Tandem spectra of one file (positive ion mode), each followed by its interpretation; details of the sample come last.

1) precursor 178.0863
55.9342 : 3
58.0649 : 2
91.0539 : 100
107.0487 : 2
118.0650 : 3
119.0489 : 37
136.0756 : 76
Ion formula C10H12NO2+; adduct and structure open. Estimated probability 1.00. Eluted at 2.5 min.
Candidates, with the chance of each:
N-[(E)-2-(4-hydroxyphenyl)ethenyl]acetamide, CC(=O)NC=Cc1ccc(O)cc1 as [M+H]+: 19%
N-acetyloctopamine, CC(=O)NCC(O)c1ccc(O)cc1 as [M+H-H2O]+: 3%
something else: 78%
Peak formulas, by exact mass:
91.0539 C7H7+ (loss of C3H5NO2)
119.0489 C8H7O+ (loss of C2H5NO)
136.0756 C8H10NO+ (loss of C2H2O)

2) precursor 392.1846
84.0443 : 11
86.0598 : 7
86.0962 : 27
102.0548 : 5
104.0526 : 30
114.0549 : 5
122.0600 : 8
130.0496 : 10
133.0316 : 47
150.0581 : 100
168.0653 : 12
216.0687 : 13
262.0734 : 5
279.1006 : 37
Likely formula C16H29N3O6S ([M+H]+, ion C16H30N3O6S+). Estimated probability 1.00. Eluted at 2.9 min.
Candidates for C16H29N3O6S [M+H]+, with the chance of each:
CCC(C)C(N)C(=O)NC(CCC(=O)NC(CCSC)C(=O)O)C(=O)O (in silico): 8%
CSCCC(NC(=O)CCC(NC(=O)C(N)CC(C)C)C(=O)O)C(=O)O (in silico): 6%
something else: 86%
Peak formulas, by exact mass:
84.0443 C4H6NO+
86.0598 C4H8NO+
86.0962 C5H12N+
102.0548 C4H8NO2+
104.0526 C4H10NS+
114.0549 C5H8NO2+
122.0600 C7H8NO+
130.0496 C5H8NO3+
133.0316 C5H9O2S+
150.0581 C5H12NO2S+
168.0653 C8H10NO3+
216.0687 C9H14NO3S+
262.0734 C10H16NO5S+
279.1006 C10H19N2O5S+

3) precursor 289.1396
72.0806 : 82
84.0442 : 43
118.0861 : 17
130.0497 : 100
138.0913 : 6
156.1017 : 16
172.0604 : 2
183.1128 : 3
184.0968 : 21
Likely formula C12H20N2O6 ([M+H]+, ion C12H21N2O6+). Estimated probability 1.00. Eluted at 2.7 min.
Candidates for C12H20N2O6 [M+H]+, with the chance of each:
CC(=O)NC(CCC(=O)NC(C(=O)O)C(C)C)C(=O)O (in silico): 22%
something else: 78%
Peak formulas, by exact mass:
72.0806 C4H10N+
84.0442 C4H6NO+
118.0861 C5H12NO2+
130.0497 C5H8NO3+
138.0913 C8H12NO+
156.1017 C8H14NO2+
184.0968 C9H14NO3+

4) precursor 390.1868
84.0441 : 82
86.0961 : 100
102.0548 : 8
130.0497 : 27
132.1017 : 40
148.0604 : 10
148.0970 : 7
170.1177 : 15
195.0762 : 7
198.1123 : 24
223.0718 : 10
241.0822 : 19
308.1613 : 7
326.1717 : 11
Likely formula C16H27N3O8 ([M+H]+, ion C16H28N3O8+). Estimated probability 1.00. Eluted at 2.7 min.
Peak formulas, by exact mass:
84.0441 C4H6NO+
86.0961 C5H12N+
102.0548 C4H8NO2+
130.0497 C5H8NO3+
132.1017 C6H14NO2+
148.0604 C5H10NO4+
148.0970 C6H14NO3+
170.1177 C9H16NO2+
195.0762 C9H11N2O3+
198.1123 C10H16NO3+
241.0822 C10H13N2O5+

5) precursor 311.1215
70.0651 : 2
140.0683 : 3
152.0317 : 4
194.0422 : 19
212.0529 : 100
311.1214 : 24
Likely formula C12H20N2O6 ([M+Na]+, ion C12H20N2NaO6+). Estimated probability 0.99. Eluted at 2.7 min.
Candidates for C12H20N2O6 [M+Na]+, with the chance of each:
CC(=O)NC(CCC(=O)NC(C(=O)O)C(C)C)C(=O)O (in silico): 19%
CCCC(NC(=O)CCC(NC(C)=O)C(=O)O)C(=O)O: 8%
something else: 73%
Peak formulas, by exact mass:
194.0422 C7H9NNaO4+
212.0529 C7H11NNaO5+ (loss of C5H9NO)
311.1214 precursor

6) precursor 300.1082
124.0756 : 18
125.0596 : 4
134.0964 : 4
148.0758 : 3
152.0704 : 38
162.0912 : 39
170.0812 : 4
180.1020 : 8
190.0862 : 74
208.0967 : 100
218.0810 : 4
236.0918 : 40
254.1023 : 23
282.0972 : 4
Likely formula C13H17NO7 ([M+H]+, ion C13H18NO7+). Estimated probability 0.93. Eluted at 2.8 min.
Peak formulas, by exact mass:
124.0756 C7H10NO+
152.0704 C8H10NO2+
162.0912 C10H12NO+
170.0812 C8H12NO3+
180.1020 C10H14NO2+
190.0862 C11H12NO2+
208.0967 C11H14NO3+ (loss of C2H4O4)
218.0810 C12H12NO3+ (loss of CH6O4)
236.0918 C12H14NO4+ (loss of CH2O2 + H2O)
254.1023 C12H16NO5+ (loss of CH2O2)

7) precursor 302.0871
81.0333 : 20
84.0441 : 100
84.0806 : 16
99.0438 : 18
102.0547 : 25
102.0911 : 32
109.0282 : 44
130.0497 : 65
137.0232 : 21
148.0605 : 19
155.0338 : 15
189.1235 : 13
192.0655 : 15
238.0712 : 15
Likely formula C12H15NO8 ([M+H]+, ion C12H16NO8+). Estimated probability 0.89. Eluted at 2.3 min.
Peak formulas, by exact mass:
81.0333 C5H5O+
84.0441 C4H6NO+
84.0806 C5H10N+
99.0438 C5H7O2+
102.0547 C4H8NO2+
102.0911 C5H12NO+
109.0282 C6H5O2+
130.0497 C5H8NO3+
137.0232 C7H5O3+
148.0605 C5H10NO4+
155.0338 C7H7O4+
192.0655 C10H10NO3+
238.0712 C11H12NO5+ (loss of CH2O2 + H2O)

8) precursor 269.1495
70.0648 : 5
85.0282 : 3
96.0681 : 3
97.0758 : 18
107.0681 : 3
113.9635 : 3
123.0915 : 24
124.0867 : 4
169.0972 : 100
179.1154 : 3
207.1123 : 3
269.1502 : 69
Ion formula C13H21N2O4+; adduct and structure open. Estimated probability 0.98. Eluted at 2.6 min.
Peak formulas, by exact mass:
70.0648 C4H8N+
97.0758 C5H9N2+
123.0915 C7H11N2+
169.0972 C8H13N2O2+
269.1502 precursor

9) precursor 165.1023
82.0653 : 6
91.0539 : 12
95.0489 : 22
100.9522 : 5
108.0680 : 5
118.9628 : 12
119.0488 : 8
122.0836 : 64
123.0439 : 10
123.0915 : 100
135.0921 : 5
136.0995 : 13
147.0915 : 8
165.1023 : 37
Ion formula C9H13N2O+; adduct and structure open. Estimated probability 1.00. Eluted at 2.6 min.
Peak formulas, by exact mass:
82.0653 C5H8N+ (loss of C4H5NO)
91.0539 C7H7+ (loss of C2H6N2O)
95.0489 C6H7O+ (loss of C3H6N2)
119.0488 C8H7O+ (loss of CH6N2)
122.0836 C7H10N2+•
123.0915 C7H11N2+ (loss of C2H2O)
135.0921 C8H11N2+ (loss of CH2O)
136.0995 C8H12N2+•
147.0915 C9H11N2+ (loss of H2O)
165.1023 precursor

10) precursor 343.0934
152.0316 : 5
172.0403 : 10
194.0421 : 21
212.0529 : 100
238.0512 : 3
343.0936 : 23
Likely formula C12H20N2O6S ([M+Na]+, ion C12H20N2NaO6S+). Likely class: Carboxylic acids and derivatives. Estimated probability 0.99. Eluted at 2.7 min.
Candidates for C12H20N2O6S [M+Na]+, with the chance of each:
CSCCC(NC(=O)CCC(NC(C)=O)C(=O)O)C(=O)O (in silico): 20%
CSCCC(NC(=O)C(CCC(=O)O)NC(C)=O)C(=O)O (in silico): 3%
something else: 77%
Peak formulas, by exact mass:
152.0316 C5H7NNaO3+
172.0403 C5H11NNaO2S+
194.0421 C7H9NNaO4+
212.0529 C7H11NNaO5+
343.0936 precursor

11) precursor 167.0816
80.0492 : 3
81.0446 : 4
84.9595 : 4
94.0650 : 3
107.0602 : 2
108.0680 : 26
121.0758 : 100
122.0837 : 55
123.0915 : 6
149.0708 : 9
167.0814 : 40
Likely formula C8H10N2O2 ([M+H]+, ion C8H11N2O2+). Estimated probability 0.99. Eluted at 2.8 min.
Peak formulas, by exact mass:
108.0680 C6H8N2+•
121.0758 C7H9N2+ (loss of CH2O2)
122.0837 C7H10N2+•
123.0915 C7H11N2+ (loss of CO2)
149.0708 C8H9N2O+ (loss of H2O)
167.0814 precursor

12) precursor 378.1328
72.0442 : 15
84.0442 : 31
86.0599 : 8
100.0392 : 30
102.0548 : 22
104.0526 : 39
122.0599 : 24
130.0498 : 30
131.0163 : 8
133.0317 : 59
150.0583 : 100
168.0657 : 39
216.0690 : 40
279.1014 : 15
Likely formula C14H23N3O7S ([M+H]+, ion C14H24N3O7S+). Estimated probability 0.98. Eluted at 2.6 min.
Candidates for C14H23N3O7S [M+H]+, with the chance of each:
CSCCC(NC(=O)CCC(NC(=O)CNC(C)=O)C(=O)O)C(=O)O (in silico): 19%
something else: 81%
Peak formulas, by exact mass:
72.0442 C3H6NO+
84.0442 C4H6NO+
86.0599 C4H8NO+
100.0392 C4H6NO2+
102.0548 C4H8NO2+
104.0526 C4H10NS+
122.0599 C7H8NO+
130.0498 C5H8NO3+
131.0163 C5H7O2S+
133.0317 C5H9O2S+
150.0583 C5H12NO2S+
168.0657 C8H10NO3+
216.0690 C9H14NO3S+
279.1014 C10H19N2O5S+ (loss of C4H5NO2)

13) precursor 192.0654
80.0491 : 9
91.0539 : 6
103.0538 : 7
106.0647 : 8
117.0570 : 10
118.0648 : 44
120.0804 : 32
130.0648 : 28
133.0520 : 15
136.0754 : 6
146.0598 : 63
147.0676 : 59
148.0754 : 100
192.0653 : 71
Ion formula C10H10NO3+; adduct and structure open. Estimated probability 1.00. Eluted at 2.3 min.
Peak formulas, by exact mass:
80.0491 C5H6N+
91.0539 C7H7+
103.0538 C8H7+ (loss of C2H3NO3)
106.0647 C7H8N+ (loss of C3H2O3)
117.0570 C8H7N+•
118.0648 C8H8N+ (loss of C2H2O3)
120.0804 C8H10N+ (loss of C2O3)
130.0648 C9H8N+ (loss of CH2O3)
133.0520 C8H7NO+•
136.0754 C8H10NO+ (loss of C2O2)
146.0598 C9H8NO+ (loss of CH2O2)
147.0676 C9H9NO+•
148.0754 C9H10NO+ (loss of CO2)
192.0653 precursor

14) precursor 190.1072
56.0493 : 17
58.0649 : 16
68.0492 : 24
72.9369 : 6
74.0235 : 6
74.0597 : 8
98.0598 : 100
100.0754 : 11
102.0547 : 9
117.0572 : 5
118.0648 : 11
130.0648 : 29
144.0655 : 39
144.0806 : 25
Ion formula C8H16NO4+; adduct and structure open. Estimated probability 1.00. Eluted at 2.5 min.
Peak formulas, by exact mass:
56.0493 C3H6N+
58.0649 C3H8N+
68.0492 C4H6N+
74.0235 C2H4NO2+
74.0597 C3H8NO+
98.0598 C5H8NO+ (loss of C3H8O3)
100.0754 C5H10NO+ (loss of C3H6O3)
102.0547 C4H8NO2+ (loss of C4H8O2)
118.0648 C8H8N+ (loss of H8O4)
144.0655 C6H10NO3+ (loss of C2H6O)

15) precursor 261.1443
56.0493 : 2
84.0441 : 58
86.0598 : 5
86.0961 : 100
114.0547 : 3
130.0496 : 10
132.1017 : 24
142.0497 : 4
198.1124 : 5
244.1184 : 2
Ion formula C11H21N2O5+; adduct and structure open. Possibly formed in the source. Estimated probability 1.00. Eluted at 2.6 min.
Peak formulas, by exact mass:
84.0441 C4H6NO+
86.0598 C4H8NO+
86.0961 C5H12N+
130.0496 C5H8NO3+
132.1017 C6H14NO2+
198.1124 C10H16NO3+ (loss of CH5NO2)

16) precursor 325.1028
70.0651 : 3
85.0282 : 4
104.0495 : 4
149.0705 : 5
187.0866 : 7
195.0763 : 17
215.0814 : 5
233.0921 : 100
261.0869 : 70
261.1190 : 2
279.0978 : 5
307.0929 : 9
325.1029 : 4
Likely formula C14H16N2O7 ([M+H]+, ion C14H17N2O7+). Estimated probability 0.97. Eluted at 2.6 min.
Peak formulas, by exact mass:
149.0705 C8H9N2O+
187.0866 C11H11N2O+
195.0763 C9H11N2O3+
215.0814 C12H11N2O2+
233.0921 C12H13N2O3+ (loss of C2H4O4)
261.0869 C13H13N2O4+ (loss of CH2O2 + H2O)
279.0978 C13H15N2O5+ (loss of CH2O2)
307.0929 C14H15N2O6+ (loss of H2O)
325.1029 precursor

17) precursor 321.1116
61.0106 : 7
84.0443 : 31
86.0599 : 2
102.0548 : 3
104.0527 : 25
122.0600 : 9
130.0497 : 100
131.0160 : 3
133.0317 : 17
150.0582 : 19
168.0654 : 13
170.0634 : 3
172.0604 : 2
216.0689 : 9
Likely formula C12H20N2O6S ([M+H]+, ion C12H21N2O6S+). Likely class: Carboxylic acids and derivatives. Estimated probability 1.00. Eluted at 2.7 min.
Candidates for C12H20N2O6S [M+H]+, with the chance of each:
CSCCC(NC(=O)CCC(NC(C)=O)C(=O)O)C(=O)O (in silico): 22%
something else: 78%
Peak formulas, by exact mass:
61.0106 C2H5S+
84.0443 C4H6NO+
104.0527 C4H10NS+
122.0600 C7H8NO+
130.0497 C5H8NO3+
133.0317 C5H9O2S+
150.0582 C5H12NO2S+
168.0654 C8H10NO3+
216.0689 C9H14NO3S+

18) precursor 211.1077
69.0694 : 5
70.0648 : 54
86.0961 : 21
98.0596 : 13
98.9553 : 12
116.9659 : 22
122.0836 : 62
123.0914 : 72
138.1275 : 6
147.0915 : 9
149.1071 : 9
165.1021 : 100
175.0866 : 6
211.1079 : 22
Likely formula C10H14N2O3 ([M+H]+, ion C10H15N2O3+). Estimated probability 0.82. Eluted at 2.9 min.
Peak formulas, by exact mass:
69.0694 C5H9+
70.0648 C4H8N+
86.0961 C5H12N+
98.0596 C5H8NO+
122.0836 C7H10N2+•
123.0914 C7H11N2+ (loss of C3H4O3)
147.0915 C9H11N2+ (loss of CH2O2 + H2O)
149.1071 C9H13N2+ (loss of CH2O3)
165.1021 C9H13N2O+ (loss of CH2O2)
175.0866 C10H11N2O+ (loss of 2 H2O)
211.1079 precursor

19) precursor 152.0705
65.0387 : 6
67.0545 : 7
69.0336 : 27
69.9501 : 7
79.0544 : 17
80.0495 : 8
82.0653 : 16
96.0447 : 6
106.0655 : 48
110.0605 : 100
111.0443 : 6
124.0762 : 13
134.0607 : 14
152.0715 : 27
Ion formula C8H10NO2+; adduct and structure open. Estimated probability 1.00. Eluted at 2.6 min.
Peak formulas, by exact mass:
65.0387 C5H5+ (loss of C3H5NO2)
67.0545 C5H7+ (loss of C3H3NO2)
69.0336 C4H5O+ (loss of C4H5NO)
79.0544 C6H7+ (loss of C2H3NO2)
80.0495 C5H6N+ (loss of C3H4O2)
82.0653 C5H8N+ (loss of C3H2O2)
96.0447 C5H6NO+ (loss of C3H4O)
106.0655 C7H8N+ (loss of CH2O2)
110.0605 C6H8NO+ (loss of C2H2O)
111.0443 C6H7O2+ (loss of C2H3N)
124.0762 C7H10NO+ (loss of CO)
134.0607 C8H8NO+ (loss of H2O)
152.0715 precursor

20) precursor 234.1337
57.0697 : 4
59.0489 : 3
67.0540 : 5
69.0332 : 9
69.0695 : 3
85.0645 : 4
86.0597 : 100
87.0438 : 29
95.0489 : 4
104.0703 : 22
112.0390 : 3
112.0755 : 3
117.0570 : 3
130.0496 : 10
C10H19NO5, seen as [M+H]+. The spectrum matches Hopantenic acid, CC(C)(CO)C(O)C(=O)NCCCC(=O)O (MSI level 2). Eluted at 2.4 min.
Peak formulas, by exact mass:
57.0697 C4H9+
59.0489 C3H7O+
67.0540 C5H7+
69.0332 C4H5O+
69.0695 C5H9+
85.0645 C5H9O+
86.0597 C4H8NO+
87.0438 C4H7O2+
95.0489 C6H7O+
104.0703 C4H10NO2+
112.0390 C5H6NO2+
112.0755 C6H10NO+
130.0496 C5H8NO3+

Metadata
Organism or sample type: Amycolatopsis japonicum
Instrument: Orbitrap ID-X
Preparation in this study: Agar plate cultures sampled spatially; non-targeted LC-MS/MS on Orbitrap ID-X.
Setting: agar plate
Genotype: EDDS gene deletion mutant
Project: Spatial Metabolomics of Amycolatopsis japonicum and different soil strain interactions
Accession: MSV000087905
